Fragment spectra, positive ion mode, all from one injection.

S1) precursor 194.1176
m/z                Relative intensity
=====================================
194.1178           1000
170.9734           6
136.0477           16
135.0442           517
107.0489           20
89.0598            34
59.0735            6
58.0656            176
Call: Ion C11H16NO2+, likely [M]+ of C11H16NO2; structure open. Retention 2.3 min.
Annotated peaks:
  194.1178 precursor
  135.0442 C8H7O2+ loss of C3H9N
  58.0656 C3H8N+
Ranked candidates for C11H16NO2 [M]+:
  (4-carboxyphenyl)methyl-trimethylazanium, C[N+](C)(C)Cc1ccc(C(=O)O)cc1 (57%)
  (3-carboxyphenyl)methyl-trimethylazanium, C[N+](C)(C)Cc1cccc(C(=O)O)c1 (6%)
  none of these (37%)

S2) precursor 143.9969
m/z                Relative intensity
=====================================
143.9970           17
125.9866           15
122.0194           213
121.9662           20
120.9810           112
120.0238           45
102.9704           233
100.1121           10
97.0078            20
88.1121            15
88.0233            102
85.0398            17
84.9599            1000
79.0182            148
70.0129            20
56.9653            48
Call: No confident match or formula. Retention 1.6 min.

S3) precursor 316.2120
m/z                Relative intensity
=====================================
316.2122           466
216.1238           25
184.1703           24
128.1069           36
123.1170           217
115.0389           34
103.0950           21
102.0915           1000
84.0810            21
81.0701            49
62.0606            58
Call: Ion C16H30NO5+, likely [M+H]+ of C16H29NO5; structure open. Retention 1.8 min.
Annotated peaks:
  316.2122 precursor
  123.1170 C9H15+
  102.0915 C5H12NO+
  81.0701 C6H9+
  62.0606 C2H8NO+
Ranked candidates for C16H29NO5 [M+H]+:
  COC(=O)CCC(=O)OCCN1C(C)(C)CC(O)CC1(C)C (11%)
  CC1(C)CC(OC(=O)CCCC(=O)O)CC(C)(C)N1CCO (in silico) (3%)
  COC(=O)CCC(=O)OC1CC(C)(C)N(CCO)C(C)(C)C1 (in silico) (3%)
  none of these (83%)

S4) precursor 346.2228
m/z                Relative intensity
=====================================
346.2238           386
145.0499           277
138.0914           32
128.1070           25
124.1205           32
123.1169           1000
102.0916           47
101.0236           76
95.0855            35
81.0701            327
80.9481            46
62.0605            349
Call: Best ion formula, uncertain: C17H32NO6+. Retention 2.0 min.
Annotated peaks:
  346.2238 precursor
  145.0499 C6H9O4+
  123.1169 C9H15+
  102.0916 C5H12NO+
  101.0236 C4H5O3+
  81.0701 C6H9+
  62.0605 C2H8NO+

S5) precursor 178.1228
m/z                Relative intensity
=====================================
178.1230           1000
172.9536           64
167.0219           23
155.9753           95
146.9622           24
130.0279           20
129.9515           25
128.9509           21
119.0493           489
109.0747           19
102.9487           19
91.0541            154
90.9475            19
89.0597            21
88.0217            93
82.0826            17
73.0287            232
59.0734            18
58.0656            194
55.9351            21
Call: Ion formula C11H16NO+; adduct and structure open. Retention 1.7 min.
Annotated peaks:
  178.1230 precursor
  119.0493 C8H7O+ loss of C3H9N
  91.0541 C7H7+ loss of C4H9NO
  58.0656 C3H8N+
Ranked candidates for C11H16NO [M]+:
  trimethyl(phenacyl)azanium, C[N+](C)(C)CC(=O)c1ccccc1 (40%)
  (2-formylphenyl)methyl-trimethylazanium, C[N+](C)(C)Cc1ccccc1C=O (14%)
  (3-formylphenyl)methyl-trimethylazanium, C[N+](C)(C)Cc1cccc(C=O)c1 (10%)
  (4-formylphenyl)methyl-trimethylazanium, C[N+](C)(C)Cc1ccc(C=O)cc1 (3%)
  none of these (33%)

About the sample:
Source given for the study: environmental samples
Acquired on: Q Exactive
Study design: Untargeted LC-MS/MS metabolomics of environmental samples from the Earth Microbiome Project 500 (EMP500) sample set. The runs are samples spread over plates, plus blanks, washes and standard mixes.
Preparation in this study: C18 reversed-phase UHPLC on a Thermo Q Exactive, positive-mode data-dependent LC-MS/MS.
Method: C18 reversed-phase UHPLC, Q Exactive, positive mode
Title: EMP 500 Metabolomics
